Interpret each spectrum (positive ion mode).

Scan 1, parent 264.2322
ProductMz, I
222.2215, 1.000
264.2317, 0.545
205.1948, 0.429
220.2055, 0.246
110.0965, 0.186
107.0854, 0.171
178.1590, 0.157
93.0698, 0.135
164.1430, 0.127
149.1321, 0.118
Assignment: The ion is C17H30NO+. tR 8.0 min.
Annotated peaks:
- 93.0698: C7H9+
- 107.0854: C8H11+
- 110.0965: C7H12N+
- 149.1321: C11H17+
- 164.1430: C11H18N+
- 178.1590: C12H20N+ (C5H10O lost)
- 205.1948: C15H25+ (C2H5NO lost)
- 220.2055: C15H26N+ (C2H4O lost)
- 222.2215: C15H28N+ (C2H2O lost)
- 264.2317: C17H30NO+ (precursor)

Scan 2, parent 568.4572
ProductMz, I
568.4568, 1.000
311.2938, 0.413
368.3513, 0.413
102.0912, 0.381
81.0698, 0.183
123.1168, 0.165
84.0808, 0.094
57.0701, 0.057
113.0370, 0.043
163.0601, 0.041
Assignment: Likely formula C33H61NO6 ([M+H]+, ion C33H62NO6+). Class: Fatty Acyls. tR 8.0 min.
Candidates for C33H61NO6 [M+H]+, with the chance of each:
- CCCCCCCCCCCCCCCCCC(=O)OCCN1C(C)(C)CC(OC(=O)CCC(=O)O)CC1(C)C (in silico) 22%
- something else 78%
Annotated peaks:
- 57.0701: C4H9+
- 81.0698: C6H9+
- 84.0808: C5H10N+
- 102.0912: C5H12NO+
- 123.1168: C9H15+
- 163.0601: C6H11O5+
- 311.2938: C20H39O2+
- 368.3513: C23H46NO2+
- 568.4568: C33H62NO6+ (precursor)

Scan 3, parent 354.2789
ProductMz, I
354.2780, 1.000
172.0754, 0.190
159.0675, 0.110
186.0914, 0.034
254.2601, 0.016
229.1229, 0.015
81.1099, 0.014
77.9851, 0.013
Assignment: Likely formula C24H35NO ([M+H]+, ion C24H36NO+). Class: Quinolines and derivatives. tR 8.1 min.
Candidates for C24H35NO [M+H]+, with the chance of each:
- CCCCCCCCC=CCCCCCc1cc(=O)c2ccccc2[nH]1 (in silico) 12%
- something else 88%
Annotated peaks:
- 159.0675: C10H9NO+•
- 172.0754: C11H10NO+
- 186.0914: C12H12NO+
- 354.2780: C24H36NO+ (precursor)

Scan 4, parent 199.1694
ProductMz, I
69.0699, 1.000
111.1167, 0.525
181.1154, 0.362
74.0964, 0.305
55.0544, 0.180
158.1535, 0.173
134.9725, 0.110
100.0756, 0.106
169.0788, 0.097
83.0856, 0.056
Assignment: Likely formula C12H22O2 ([M+H]+, ion C12H23O2+). tR 8.1 min.
Annotated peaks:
- 55.0544: C4H7+
- 69.0699: C5H9+
- 83.0856: C6H11+
- 111.1167: C8H15+ (C4H8O2 lost)

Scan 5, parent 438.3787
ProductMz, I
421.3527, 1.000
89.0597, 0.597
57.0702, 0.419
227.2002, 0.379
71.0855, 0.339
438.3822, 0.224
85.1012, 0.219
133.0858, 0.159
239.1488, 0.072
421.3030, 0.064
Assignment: Likely formula C23H48O6 ([M+NH4]+, ion C23H52NO6+). tR 8.2 min.
Candidates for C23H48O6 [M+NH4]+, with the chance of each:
- 2-[2-[2-[2-(2-tridecoxyethoxy)ethoxy]ethoxy]ethoxy]ethanol, CCCCCCCCCCCCCOCCOCCOCCOCCOCCO 30%
- something else 70%
Annotated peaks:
- 57.0702: C4H9+
- 71.0855: C5H11+
- 85.1012: C6H13+
- 227.2002: C14H27O2+
- 239.1488: C10H23O6+
- 421.3527: C23H49O6+ (NH3 lost)
- 438.3822: C23H52NO6+ (precursor)

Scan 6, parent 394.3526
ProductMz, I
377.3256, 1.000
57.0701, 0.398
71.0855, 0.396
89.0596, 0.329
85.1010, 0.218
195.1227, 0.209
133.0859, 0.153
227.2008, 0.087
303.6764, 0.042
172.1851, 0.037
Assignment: Likely formula C21H44O5 ([M+NH4]+, ion C21H48NO5+). tR 8.3 min.
Candidates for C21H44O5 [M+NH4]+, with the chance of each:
- 2-[2-[2-(2-tridecoxyethoxy)ethoxy]ethoxy]ethanol, CCCCCCCCCCCCCOCCOCCOCCOCCO 49%
- 2-[2-[2-[2-(11-methyldodecoxy)ethoxy]ethoxy]ethoxy]ethanol, CC(C)CCCCCCCCCCOCCOCCOCCOCCO 6%
- something else 45%
Annotated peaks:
- 57.0701: C4H9+
- 71.0855: C5H11+
- 85.1010: C6H13+
- 195.1227: C8H19O5+
- 377.3256: C21H45O5+ (NH3 lost)

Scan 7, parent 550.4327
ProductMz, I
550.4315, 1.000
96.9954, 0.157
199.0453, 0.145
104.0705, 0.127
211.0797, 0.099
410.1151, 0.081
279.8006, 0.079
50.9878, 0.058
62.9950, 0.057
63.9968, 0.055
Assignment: Not annotated. tR 8.4 min.

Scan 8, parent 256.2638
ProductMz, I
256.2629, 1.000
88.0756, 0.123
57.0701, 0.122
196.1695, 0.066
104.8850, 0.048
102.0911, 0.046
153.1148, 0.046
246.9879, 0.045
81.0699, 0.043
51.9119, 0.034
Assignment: Likely formula C16H33NO ([M+H]+, ion C16H34NO+). tR 8.5 min.
Candidates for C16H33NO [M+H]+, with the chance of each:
- 4-Dodecylmorpholine, CCCCCCCCCCCCN1CCOCC1 30%
- Palmitamide, CCCCCCCCCCCCCCCC(N)=O 10%
- something else 60%
Annotated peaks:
- 57.0701: C4H9+
- 81.0699: C6H9+
- 88.0756: C4H10NO+
- 102.0911: C5H12NO+
- 256.2629: C16H34NO+ (precursor)

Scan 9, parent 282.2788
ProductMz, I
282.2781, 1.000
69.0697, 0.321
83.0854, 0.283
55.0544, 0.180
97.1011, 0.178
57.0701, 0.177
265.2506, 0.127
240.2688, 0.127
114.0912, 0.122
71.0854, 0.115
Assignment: The ion is C18H36NO+. tR 8.6 min.
Annotated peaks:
- 55.0544: C4H7+
- 57.0701: C4H9+
- 69.0697: C5H9+
- 71.0854: C5H11+
- 83.0854: C6H11+
- 97.1011: C7H13+
- 114.0912: C6H12NO+
- 240.2688: C16H34N+ (C2H2O lost)
- 282.2781: C18H36NO+ (precursor)

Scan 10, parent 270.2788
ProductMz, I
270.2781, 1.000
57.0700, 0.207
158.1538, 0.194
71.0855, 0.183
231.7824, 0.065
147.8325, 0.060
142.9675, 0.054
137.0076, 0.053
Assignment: The ion is C17H36NO+. Possibly formed in the source. tR 8.7 min.
Annotated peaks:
- 57.0700: C4H9+
- 71.0855: C5H11+
- 158.1538: C9H20NO+
- 270.2781: C17H36NO+ (precursor)

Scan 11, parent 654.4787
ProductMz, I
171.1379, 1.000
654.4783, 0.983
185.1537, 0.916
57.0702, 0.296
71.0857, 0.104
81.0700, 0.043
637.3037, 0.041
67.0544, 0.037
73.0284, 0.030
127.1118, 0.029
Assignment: Likely formula C33H64O11 ([M+NH4]+, ion C33H68NO11+). tR 8.7 min.
Candidates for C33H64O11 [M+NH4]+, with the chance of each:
- CCCCCCCCC(=O)OCCOCCOCCOCCOCCOCCOCCOCCOC(=O)CCCCCCC 48%
- CCCCCCCCC(=O)OCCOCCOCCOCCOCCOCCOCCOCCOC(=O)C(CC)CCCC 9%
- something else 43%
Annotated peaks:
- 57.0702: C4H9+
- 71.0857: C5H11+
- 81.0700: C6H9+
- 171.1379: C10H19O2+
- 185.1537: C11H21O2+
- 654.4783: C33H68NO11+ (precursor)

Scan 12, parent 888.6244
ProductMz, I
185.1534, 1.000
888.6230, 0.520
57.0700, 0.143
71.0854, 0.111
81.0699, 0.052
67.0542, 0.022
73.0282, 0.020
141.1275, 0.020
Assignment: Likely formula C44H86O16 ([M+NH4]+, ion C44H90NO16+). tR 8.8 min.
Candidates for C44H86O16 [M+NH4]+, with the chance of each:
- CCCCCCCCC(=O)OCCOCCOCCOCCOCCOCCOCCOCCOCCOCCOCCOCCOCCOC(=O)CCCCCCCC (in silico) 20%
- something else 80%
Annotated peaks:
- 57.0700: C4H9+
- 71.0854: C5H11+
- 81.0699: C6H9+
- 185.1534: C11H21O2+
- 888.6230: C44H90NO16+ (precursor)

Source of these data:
Organism or sample type: Pseudomonas aeruginosa
MS platform: Q Exactive
Material: culture
Strain: isolate VVP39
Extract: ethyl acetate then methanol
Medium: Lysogeny Broth (LB)
Health: cystic fibrosis clinical isolate
Title: P aeruginosa specialized metabolome
MassIVE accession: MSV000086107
